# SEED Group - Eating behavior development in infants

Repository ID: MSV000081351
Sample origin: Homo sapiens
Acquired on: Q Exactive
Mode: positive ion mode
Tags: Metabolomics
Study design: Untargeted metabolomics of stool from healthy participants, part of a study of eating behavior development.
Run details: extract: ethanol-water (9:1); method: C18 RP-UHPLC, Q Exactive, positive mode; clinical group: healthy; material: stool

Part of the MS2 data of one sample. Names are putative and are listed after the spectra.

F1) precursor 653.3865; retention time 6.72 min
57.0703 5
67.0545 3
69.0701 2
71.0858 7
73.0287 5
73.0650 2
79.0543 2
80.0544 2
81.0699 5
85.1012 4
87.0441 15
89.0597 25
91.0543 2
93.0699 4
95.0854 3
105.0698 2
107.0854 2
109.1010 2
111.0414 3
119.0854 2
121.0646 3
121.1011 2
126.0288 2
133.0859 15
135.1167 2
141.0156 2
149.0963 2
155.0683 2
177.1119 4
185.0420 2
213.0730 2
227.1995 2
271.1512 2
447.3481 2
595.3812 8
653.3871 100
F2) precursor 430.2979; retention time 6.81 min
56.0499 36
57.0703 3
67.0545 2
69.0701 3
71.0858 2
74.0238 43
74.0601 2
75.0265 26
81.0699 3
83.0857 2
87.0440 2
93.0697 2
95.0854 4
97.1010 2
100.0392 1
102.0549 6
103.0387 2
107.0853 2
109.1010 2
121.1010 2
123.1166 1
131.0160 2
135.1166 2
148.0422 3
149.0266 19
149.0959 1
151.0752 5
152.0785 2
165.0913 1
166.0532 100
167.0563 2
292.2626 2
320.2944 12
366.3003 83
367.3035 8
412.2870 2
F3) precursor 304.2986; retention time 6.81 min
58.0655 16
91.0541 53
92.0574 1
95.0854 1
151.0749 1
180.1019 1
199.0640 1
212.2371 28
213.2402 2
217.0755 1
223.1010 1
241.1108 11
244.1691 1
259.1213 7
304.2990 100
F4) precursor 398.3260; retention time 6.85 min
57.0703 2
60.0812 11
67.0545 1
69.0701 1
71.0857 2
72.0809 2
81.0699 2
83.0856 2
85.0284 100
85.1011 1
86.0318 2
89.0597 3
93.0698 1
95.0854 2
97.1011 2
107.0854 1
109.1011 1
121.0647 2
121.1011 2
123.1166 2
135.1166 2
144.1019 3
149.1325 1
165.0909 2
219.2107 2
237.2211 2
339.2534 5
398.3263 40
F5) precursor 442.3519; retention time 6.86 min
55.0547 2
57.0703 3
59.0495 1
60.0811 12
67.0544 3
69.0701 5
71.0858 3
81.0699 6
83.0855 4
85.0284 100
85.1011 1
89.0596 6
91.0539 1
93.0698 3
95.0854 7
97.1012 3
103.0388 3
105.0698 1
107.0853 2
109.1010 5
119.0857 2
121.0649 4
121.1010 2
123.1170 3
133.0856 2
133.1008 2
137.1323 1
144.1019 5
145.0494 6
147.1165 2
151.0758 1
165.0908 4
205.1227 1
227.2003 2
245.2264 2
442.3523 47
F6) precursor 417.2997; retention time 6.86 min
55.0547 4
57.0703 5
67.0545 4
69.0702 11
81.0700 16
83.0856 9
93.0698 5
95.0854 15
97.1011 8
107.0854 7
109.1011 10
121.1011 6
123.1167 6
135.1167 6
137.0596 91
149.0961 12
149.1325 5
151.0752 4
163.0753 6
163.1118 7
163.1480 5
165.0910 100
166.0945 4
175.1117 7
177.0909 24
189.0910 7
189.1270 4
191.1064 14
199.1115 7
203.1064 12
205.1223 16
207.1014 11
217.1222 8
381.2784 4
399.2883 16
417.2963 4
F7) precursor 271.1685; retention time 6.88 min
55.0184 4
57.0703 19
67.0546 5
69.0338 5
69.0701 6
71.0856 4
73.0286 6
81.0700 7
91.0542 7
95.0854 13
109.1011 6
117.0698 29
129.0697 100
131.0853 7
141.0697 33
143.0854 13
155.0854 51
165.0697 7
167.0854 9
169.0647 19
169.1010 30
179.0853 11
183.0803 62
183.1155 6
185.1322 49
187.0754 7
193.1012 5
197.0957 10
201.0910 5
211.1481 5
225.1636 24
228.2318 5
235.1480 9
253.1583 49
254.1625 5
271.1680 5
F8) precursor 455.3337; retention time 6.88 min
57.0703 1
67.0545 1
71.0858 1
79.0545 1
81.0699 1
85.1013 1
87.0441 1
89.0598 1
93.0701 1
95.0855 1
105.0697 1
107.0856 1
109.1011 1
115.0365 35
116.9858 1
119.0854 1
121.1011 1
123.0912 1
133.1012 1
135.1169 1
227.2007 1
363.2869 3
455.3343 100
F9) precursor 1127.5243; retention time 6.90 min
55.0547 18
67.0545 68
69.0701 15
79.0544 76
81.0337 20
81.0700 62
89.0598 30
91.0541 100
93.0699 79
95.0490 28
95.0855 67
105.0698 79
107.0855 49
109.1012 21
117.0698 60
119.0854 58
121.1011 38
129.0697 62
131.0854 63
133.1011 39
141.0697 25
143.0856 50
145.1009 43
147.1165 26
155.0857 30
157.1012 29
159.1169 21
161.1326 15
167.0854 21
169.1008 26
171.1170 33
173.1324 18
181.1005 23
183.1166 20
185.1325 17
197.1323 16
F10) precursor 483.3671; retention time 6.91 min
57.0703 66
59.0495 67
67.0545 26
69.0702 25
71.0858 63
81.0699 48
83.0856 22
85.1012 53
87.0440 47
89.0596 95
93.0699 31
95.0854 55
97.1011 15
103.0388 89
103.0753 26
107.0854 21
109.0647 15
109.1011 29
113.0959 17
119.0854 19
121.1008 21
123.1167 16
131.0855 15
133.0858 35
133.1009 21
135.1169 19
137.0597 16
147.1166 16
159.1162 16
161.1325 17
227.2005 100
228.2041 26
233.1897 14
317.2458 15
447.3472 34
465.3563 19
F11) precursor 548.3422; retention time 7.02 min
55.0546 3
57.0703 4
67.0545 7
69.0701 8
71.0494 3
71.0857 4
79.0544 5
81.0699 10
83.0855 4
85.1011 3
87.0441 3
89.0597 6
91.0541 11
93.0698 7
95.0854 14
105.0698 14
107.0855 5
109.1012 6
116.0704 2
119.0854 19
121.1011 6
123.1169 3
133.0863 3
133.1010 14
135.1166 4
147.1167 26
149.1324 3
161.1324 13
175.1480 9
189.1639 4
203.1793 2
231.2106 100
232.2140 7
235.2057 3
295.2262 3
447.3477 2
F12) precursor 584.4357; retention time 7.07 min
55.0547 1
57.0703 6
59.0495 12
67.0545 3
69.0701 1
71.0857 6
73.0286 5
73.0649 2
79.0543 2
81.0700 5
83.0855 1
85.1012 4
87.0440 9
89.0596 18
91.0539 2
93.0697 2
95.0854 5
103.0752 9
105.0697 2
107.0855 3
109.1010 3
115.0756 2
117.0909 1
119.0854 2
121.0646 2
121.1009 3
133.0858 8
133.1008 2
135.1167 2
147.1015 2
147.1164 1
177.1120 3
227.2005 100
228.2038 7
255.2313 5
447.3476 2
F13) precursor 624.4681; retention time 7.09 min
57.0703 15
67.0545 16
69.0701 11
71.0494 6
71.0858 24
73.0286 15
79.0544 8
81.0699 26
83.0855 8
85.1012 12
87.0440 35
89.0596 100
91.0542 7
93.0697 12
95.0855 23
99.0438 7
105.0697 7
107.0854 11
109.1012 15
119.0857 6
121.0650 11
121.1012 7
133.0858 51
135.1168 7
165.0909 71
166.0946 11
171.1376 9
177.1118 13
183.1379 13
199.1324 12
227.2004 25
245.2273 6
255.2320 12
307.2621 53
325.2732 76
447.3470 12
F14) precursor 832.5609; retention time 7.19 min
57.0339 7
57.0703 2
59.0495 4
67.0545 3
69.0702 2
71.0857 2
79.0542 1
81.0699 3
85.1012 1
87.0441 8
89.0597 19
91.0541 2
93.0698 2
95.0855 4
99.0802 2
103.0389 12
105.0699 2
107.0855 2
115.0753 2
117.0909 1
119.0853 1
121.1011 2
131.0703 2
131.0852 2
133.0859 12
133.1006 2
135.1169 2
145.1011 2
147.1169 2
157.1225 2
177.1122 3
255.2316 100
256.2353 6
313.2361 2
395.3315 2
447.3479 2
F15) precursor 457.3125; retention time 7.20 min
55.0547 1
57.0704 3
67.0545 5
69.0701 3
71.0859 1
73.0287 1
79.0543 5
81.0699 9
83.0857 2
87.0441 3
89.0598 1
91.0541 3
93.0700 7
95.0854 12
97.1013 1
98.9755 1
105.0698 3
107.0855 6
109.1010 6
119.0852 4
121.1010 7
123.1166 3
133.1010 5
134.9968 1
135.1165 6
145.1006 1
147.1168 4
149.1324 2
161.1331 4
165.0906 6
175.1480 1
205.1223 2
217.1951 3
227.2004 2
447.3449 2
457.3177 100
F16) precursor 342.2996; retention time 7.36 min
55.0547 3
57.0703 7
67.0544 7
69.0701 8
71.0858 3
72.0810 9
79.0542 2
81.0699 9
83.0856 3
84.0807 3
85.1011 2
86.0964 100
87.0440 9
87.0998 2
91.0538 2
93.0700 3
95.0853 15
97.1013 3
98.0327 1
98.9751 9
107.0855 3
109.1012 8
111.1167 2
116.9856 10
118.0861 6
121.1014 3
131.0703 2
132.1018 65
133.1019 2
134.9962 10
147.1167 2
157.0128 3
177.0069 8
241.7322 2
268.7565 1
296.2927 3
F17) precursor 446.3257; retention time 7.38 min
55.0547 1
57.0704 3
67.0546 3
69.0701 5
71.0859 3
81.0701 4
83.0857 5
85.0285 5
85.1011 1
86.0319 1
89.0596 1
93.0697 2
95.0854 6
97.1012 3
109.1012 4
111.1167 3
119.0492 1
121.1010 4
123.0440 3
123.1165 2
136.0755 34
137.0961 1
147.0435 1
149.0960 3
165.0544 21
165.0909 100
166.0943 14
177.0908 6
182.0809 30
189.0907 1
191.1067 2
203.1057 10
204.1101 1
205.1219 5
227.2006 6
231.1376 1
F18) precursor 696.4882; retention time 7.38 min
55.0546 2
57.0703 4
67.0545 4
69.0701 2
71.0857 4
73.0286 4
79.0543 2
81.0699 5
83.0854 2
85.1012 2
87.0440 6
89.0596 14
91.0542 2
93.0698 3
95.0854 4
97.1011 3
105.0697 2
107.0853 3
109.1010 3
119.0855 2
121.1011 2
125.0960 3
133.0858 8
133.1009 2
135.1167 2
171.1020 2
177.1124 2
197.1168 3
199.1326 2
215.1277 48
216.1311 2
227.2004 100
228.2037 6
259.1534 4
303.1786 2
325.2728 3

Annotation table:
F1 (653.3865): Likely formula C33H58O11 ([M+Na]+, ion C33H58NaO11+). Likely class: Benzene and substituted derivatives.
Assigned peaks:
- 653.3871: precursor
- 447.3481: C28H47O4+
- 271.1512: C12H24NaO5+
- 227.1995: C14H27O2+
- 213.0730: C8H14NaO5+
- 185.0420: C6H10NaO5+
- 177.1119: C8H17O4+
- 155.0683: C6H12NaO3+
- 149.0963: C10H13O+
- 141.0156: C4H6NaO4+
- 135.1167: C10H15+
- 121.1011: C9H13+
- 121.0646: C8H9O+
- 119.0854: C9H11+
- 111.0414: C4H8NaO2+
- 109.1010: C8H13+
- 107.0854: C8H11+
- 105.0698: C8H9+
- 95.0854: C7H11+
- 93.0699: C7H9+
- 91.0543: C7H7+
- 89.0597: C4H9O2+
- 87.0441: C4H7O2+
- 85.1012: C6H13+
- 81.0699: C6H9+
- 79.0543: C6H7+
- 73.0650: C4H9O+
- 73.0287: C3H5O2+
- 71.0858: C5H11+
- 69.0701: C5H9+
- 67.0545: C5H7+
- 57.0703: C4H9+
F2 (430.2979): Likely formula C23H43NO4S ([M+H]+, ion C23H44NO4S+). Likely class: Carboxylic acids and derivatives.
Assigned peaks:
- 366.3003: C22H40NO3+ (CH4OS lost)
- 320.2944: C21H38NO+
- 166.0532: C5H12NO3S+
- 151.0752: C9H11O2+
- 149.0266: C5H9O3S+
- 102.0549: C4H8NO2+
- 95.0854: C7H11+
- 75.0265: C3H7S+
- 74.0238: C2H4NO2+
- 56.0499: C3H6N+
F3 (304.2986): [M]+ of C21H38N: Benzododecinium, CCCCCCCCCCCC[N+](C)(C)Cc1ccccc1, or an isomer much like it. Likely class: Benzene and substituted derivatives.
Ranked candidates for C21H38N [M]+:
- 0.95 Benzododecinium, CCCCCCCCCCCC[N+](C)(C)Cc1ccccc1
- 0.05 something else
Assigned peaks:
- 304.2990: precursor
- 212.2371: C14H30N+ (C7H8 lost)
- 91.0541: C7H7+
- 58.0655: C3H8N+
F4 (398.3260): CAR 16:1, C23H43NO4, [M+H]+; acylcarnitine by its class-specific fragments. The chain is known only by its carbons and double bonds.
Assigned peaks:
- 398.3263: precursor
- 339.2534: C20H35O4+ (C3H9N lost)
- 85.0284: C4H5O2+
- 60.0812: C3H10N+
F5 (442.3519): Fragments are those of a acylcarnitine. Mass fits CAR 18:1;O, C25H47NO5, as [M+H]+. Only the carbons, unsaturation and extra oxygens of the chain are known.
Assigned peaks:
- 442.3523: precursor
- 165.0908: C10H13O2+
- 145.0494: C6H9O4+
- 144.1019: C7H14NO2+
- 109.1010: C8H13+
- 95.0854: C7H11+
- 85.0284: C4H5O2+
- 81.0699: C6H9+
- 69.0701: C5H9+
- 60.0811: C3H10N+
F6 (417.2997): Ion formula probably C26H41O4+.
Assigned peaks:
- 417.2963: precursor
- 399.2883: C26H39O3+ (H2O lost)
- 217.1222: C14H17O2+
- 207.1014: C12H15O3+
- 205.1223: C13H17O2+
- 203.1064: C13H15O2+
- 199.1115: C14H15O+
- 191.1064: C12H15O2+
- 189.0910: C12H13O2+
- 177.0909: C11H13O2+
- 175.1117: C12H15O+
- 165.0910: C10H13O2+
- 163.1480: C12H19+
- 163.1118: C11H15O+
- 163.0753: C10H11O2+
- 149.1325: C11H17+
- 149.0961: C10H13O+
- 137.0596: C8H9O2+
- 135.1167: C10H15+
- 123.1167: C9H15+
- 121.1011: C9H13+
- 109.1011: C8H13+
- 107.0854: C8H11+
- 97.1011: C7H13+
- 95.0854: C7H11+
- 93.0698: C7H9+
- 83.0856: C6H11+
- 81.0700: C6H9+
- 69.0702: C5H9+
- 57.0703: C4H9+
F7 (271.1685): Composition C18H23O2+; not identified further.
Assigned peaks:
- 271.1680: precursor
- 253.1583: C18H21O+ (H2O lost)
- 235.1480: C18H19+ (2 H2O lost)
- 225.1636: C17H21+ (CH2O2 lost)
- 211.1481: C16H19+ (C2H4O2 lost)
- 201.0910: C13H13O2+ (C5H10 lost)
- 197.0957: C14H13O+ (C4H10O lost)
- 193.1012: C15H13+ (C3H10O2 lost)
- 187.0754: C12H11O2+ (C6H12 lost)
- 185.1322: C14H17+ (C4H6O2 lost)
- 183.0803: C13H11O+ (C5H12O lost)
- 169.1010: C13H13+
- 169.0647: C12H9O+
- 167.0854: C13H11+
- 155.0854: C12H11+
- 143.0854: C11H11+
- 141.0697: C11H9+
- 131.0853: C10H11+
- 129.0697: C10H9+
- 117.0698: C9H9+
- 109.1011: C8H13+
- 95.0854: C7H11+
- 91.0542: C7H7+
- 81.0700: C6H9+
- 73.0286: C3H5O2+
- 71.0856: C5H11+
- 69.0701: C5H9+
- 69.0338: C4H5O+
- 67.0546: C5H7+
- 57.0703: C4H9+
F8 (455.3337): Likely formula C24H48O6 ([M+Na]+, ion C24H48NaO6+).
Assigned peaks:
- 455.3343: precursor
- 115.0365: C3H8NaO3+
F9 (1127.5243): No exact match. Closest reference: isoescin Ib, CC=C(C)C(=O)OC1C(O)C2(COC(C)=O)C(O)CC3(C)C(=CCC4C5(C)CCC(OC6OC(C(=O)O)C(OC7OC(CO)C(O)C(O)C7O)C(O)C6OC6OC(CO)C(O)C(O)C6O)C(C)(CO)C5CCC43C)C2CC1(C)C ([M+H]+ 1131.5582), shifted by -4.0313 (-H4). (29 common, 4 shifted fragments) Ion C55H83O24+, neutral C55H82O24. The formula is firmer than the structure.
Assigned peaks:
- 197.1323: C15H17+
- 185.1325: C14H17+
- 183.1166: C14H15+
- 181.1005: C14H13+
- 173.1324: C13H17+
- 171.1170: C13H15+
- 169.1008: C13H13+
- 167.0854: C13H11+
- 161.1326: C12H17+
- 159.1169: C12H15+
- 157.1012: C12H13+
- 155.0857: C12H11+
- 147.1165: C11H15+
- 145.1009: C11H13+
- 143.0856: C11H11+
- 141.0697: C11H9+
- 131.0854: C10H11+
- 129.0697: C10H9+
- 121.1011: C9H13+
- 119.0854: C9H11+
- 117.0698: C9H9+
- 109.1012: C8H13+
- 107.0855: C8H11+
- 105.0698: C8H9+
- 95.0855: C7H11+
- 95.0490: C6H7O+
- 93.0699: C7H9+
- 91.0541: C7H7+
- 81.0700: C6H9+
- 79.0544: C6H7+
- 69.0701: C5H9+
- 67.0545: C5H7+
F10 (483.3671): Level 4: C28H50O6 | [M+H]+.
Assigned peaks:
- 465.3563: C28H49O5+ (H2O lost)
- 447.3472: C28H47O4+ (2 H2O lost)
- 233.1897: C16H25O+
- 227.2005: C14H27O2+
- 161.1325: C12H17+
- 159.1162: C12H15+
- 147.1166: C11H15+
- 137.0597: C8H9O2+
- 135.1169: C10H15+
- 131.0855: C10H11+
- 123.1167: C9H15+
- 121.1008: C9H13+
- 119.0854: C9H11+
- 113.0959: C7H13O+
- 109.1011: C8H13+
- 109.0647: C7H9O+
- 107.0854: C8H11+
- 103.0753: C5H11O2+
- 103.0388: C4H7O3+
- 97.1011: C7H13+
- 95.0854: C7H11+
- 93.0699: C7H9+
- 87.0440: C4H7O2+
- 85.1012: C6H13+
- 83.0856: C6H11+
- 81.0699: C6H9+
- 71.0858: C5H11+
- 69.0702: C5H9+
- 67.0545: C5H7+
- 59.0495: C3H7O+
- 57.0703: C4H9+
F11 (548.3422): Ion formula probably C27H50NO10+.
Assigned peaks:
- 231.2106: C17H27+
- 189.1639: C14H21+
- 175.1480: C13H19+
- 161.1324: C12H17+
- 147.1167: C11H15+
- 135.1166: C10H15+
- 121.1011: C9H13+
- 119.0854: C9H11+
- 109.1012: C8H13+
- 107.0855: C8H11+
- 105.0698: C8H9+
- 95.0854: C7H11+
- 93.0698: C7H9+
- 91.0541: C7H7+
- 89.0597: C4H9O2+
- 81.0699: C6H9+
- 79.0544: C6H7+
- 69.0701: C5H9+
- 67.0545: C5H7+
F12 (584.4357): Likely formula C29H58O10 ([M+NH4]+, ion C29H62NO10+).
Ranked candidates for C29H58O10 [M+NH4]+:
- 0.44 CCCCCCCCCCCC(=O)OCCOCCOCCOCCOCCOCCOCCOCCOC
- 0.04 CCCCCCCCCCCC1OCC(COCCOCCOCCOCCOCCOCCOCCO)O1
- 0.52 something else
Assigned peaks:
- 255.2313: C16H31O2+
- 227.2005: C14H27O2+
- 103.0752: C5H11O2+
- 95.0854: C7H11+
- 89.0596: C4H9O2+
- 87.0440: C4H7O2+
- 81.0700: C6H9+
- 73.0286: C3H5O2+
- 71.0857: C5H11+
- 59.0495: C3H7O+
- 57.0703: C4H9+
F13 (624.4681): Likely formula C32H62O10 ([M+NH4]+, ion C32H66NO10+).
Ranked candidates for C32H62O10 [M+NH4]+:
- 0.10 CCCCCCC(O)CC=CCCCCCCCC(=O)OCCOCCOCCOCCOCCOCCOCCO (in silico)
- 0.90 something else
Assigned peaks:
- 325.2732: C20H37O3+
- 307.2621: C20H35O2+
- 255.2320: C16H31O2+
- 245.2273: C18H29+
- 227.2004: C14H27O2+
- 199.1324: C11H19O3+
- 183.1379: C11H19O2+
- 177.1118: C8H17O4+
- 171.1376: C10H19O2+
- 165.0909: C10H13O2+
- 135.1168: C10H15+
- 121.1012: C9H13+
- 121.0650: C8H9O+
- 119.0857: C9H11+
- 109.1012: C8H13+
- 107.0854: C8H11+
- 105.0697: C8H9+
- 99.0438: C5H7O2+
- 95.0855: C7H11+
- 93.0697: C7H9+
- 91.0542: C7H7+
- 89.0596: C4H9O2+
- 87.0440: C4H7O2+
- 85.1012: C6H13+
- 83.0855: C6H11+
- 81.0699: C6H9+
- 79.0544: C6H7+
- 73.0286: C3H5O2+
- 71.0858: C5H11+
- 71.0494: C4H7O+
- 69.0701: C5H9+
- 67.0545: C5H7+
- 57.0703: C4H9+
F14 (832.5609): Likely formula C40H78O16 ([M+NH4]+, ion C40H82NO16+). Likely class: Carboxylic acids and derivatives.
Ranked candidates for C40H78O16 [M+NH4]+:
- 0.20 CCCCCCCCCCCCCC(=O)OCCOCCOCCOCCOCCOCCOCCOCCOCCOCCOCCOCCOCC(=O)O (in silico)
- 0.80 something else
Assigned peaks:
- 255.2316: C16H31O2+
- 103.0389: C4H7O3+
- 89.0597: C4H9O2+
- 87.0441: C4H7O2+
- 59.0495: C3H7O+
- 57.0339: C3H5O+
F15 (457.3125): Level 3: related to the [M+H]+ ion of 2-[(E)-11-hydroxy-6-(hydroxymethyl)-2,4,8,10-tetramethyldodec-2-enylidene]-4-methylpentanedioic acid, CC(=CC(C)CC(CO)CC(C)CC(C)C(C)O)C=C(CC(C)C(=O)O)C(=O)O, with +C2H4O (+44.0262 Da). (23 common, 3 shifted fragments) Formula C25H44O7, [M+H]+. The formula is firmer than the structure.
Assigned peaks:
- 457.3177: precursor
- 205.1223: C13H17O2+
- 165.0906: C10H13O2+
- 147.1168: C11H15+
- 145.1006: C11H13+
- 135.1165: C10H15+
- 123.1166: C9H15+
- 121.1010: C9H13+
- 119.0852: C9H11+
- 109.1010: C8H13+
- 107.0855: C8H11+
- 105.0698: C8H9+
- 97.1013: C7H13+
- 95.0854: C7H11+
- 93.0700: C7H9+
- 91.0541: C7H7+
- 87.0441: C4H7O2+
- 83.0857: C6H11+
- 81.0699: C6H9+
- 79.0543: C6H7+
- 71.0859: C5H11+
- 69.0701: C5H9+
- 67.0545: C5H7+
- 57.0704: C4H9+
- 55.0547: C4H7+
F16 (342.2996): Level 3: C20H39NO3 | [M+H]+ | Leu-C14:0 or isomer | C(=O)(O)C(CC(C)C)NC(=O)CCCCCCCCCCCCC Branching and double-bond position are not determined by this spectrum.
Assigned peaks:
- 132.1018: C6H14NO2+
- 111.1167: C8H15+
- 109.1012: C8H13+
- 97.1013: C7H13+
- 95.0853: C7H11+
- 86.0964: C5H12N+
- 85.1011: C6H13+
- 83.0856: C6H11+
- 81.0699: C6H9+
- 71.0858: C5H11+
- 69.0701: C5H9+
- 67.0544: C5H7+
- 57.0703: C4H9+
F17 (446.3257): Level 3: C27H43NO4 | [M+H]+ | FA 18:1 amide of tyrosine or isomer.
Assigned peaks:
- 205.1219: C13H17O2+
- 191.1067: C12H15O2+
- 182.0809: C9H12NO3+
- 165.0909: C10H13O2+
- 165.0544: C9H9O3+
- 149.0960: C10H13O+
- 147.0435: C9H7O2+
- 136.0755: C8H10NO+
- 123.1165: C9H15+
- 123.0440: C7H7O2+
- 121.1010: C9H13+
- 119.0492: C8H7O+
- 111.1167: C8H15+
- 109.1012: C8H13+
- 97.1012: C7H13+
- 95.0854: C7H11+
- 93.0697: C7H9+
- 85.1011: C6H13+
- 85.0285: C4H5O2+
- 83.0857: C6H11+
- 81.0701: C6H9+
- 71.0859: C5H11+
- 69.0701: C5H9+
- 67.0546: C5H7+
- 57.0704: C4H9+
- 55.0547: C4H7+
F18 (696.4882): Likely formula C35H66O12 ([M+NH4]+, ion C35H70NO12+).
Ranked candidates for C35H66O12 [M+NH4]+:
- 0.14 CCCCCCCCCCCC(=O)OCCOCCOCCOCCOCCOCCOCCOC(=O)CCCCCCCC(=O)O (in silico)
- 0.04 C#CCOCCOCCOCCOCCOCCOCCOCCOCCOCCOCCOC(=O)CCCCCCCCCCC
- 0.82 something else
Assigned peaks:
- 227.2004: C14H27O2+
- 215.1277: C11H19O4+
- 95.0854: C7H11+
- 89.0596: C4H9O2+
- 87.0440: C4H7O2+
- 81.0699: C6H9+
